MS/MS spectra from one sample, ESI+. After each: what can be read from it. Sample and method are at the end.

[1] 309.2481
93.0708: 218 "C7H9+"
107.0861: 272 "C8H11+"
109.1034: 219 "C8H13+"
113.0967: 236 "C7H13O+"
125.0966: 234 "C8H13O+"
135.1185: 200 "C10H15+"
151.1140: 408 "C10H15O+"
165.1306: 294
277.2205: 1000 "C18H29O2+"
278.2243: 247
Result: The ion is C19H33O3+. It comes off at 14.2 min.

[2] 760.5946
184.0760: 1000
185.0783: 54
315.1990: 211
469.3354: 66 "C23H50O7P+"
723.5957: 119
724.6024: 44
760.5951: 239 "C42H83NO8P+ precursor"
Result: phosphatidylcholine; PC 34:1; C42H82NO8P; [M+H]+. It comes off at 15.4 min.

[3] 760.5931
184.0768: 1000
185.0781: 74
313.1821: 38
315.1990: 57
349.1326: 33
469.3347: 239 "C23H50O7P+"
470.3380: 60
760.6004: 250 "C42H83NO8P+ precursor"
Result: Fragments are those of a phosphatidylcholine. Mass fits PC 34:1, C42H82NO8P, as [M+H]+. It comes off at 15.8 min.

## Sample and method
Sample origin: Desmonostoc sp.
Instrument: impact
Run details: fraction: BA5; strain: Cc2 (strain 142)
Data set: Fractionation of strain 142 and 5
Accession: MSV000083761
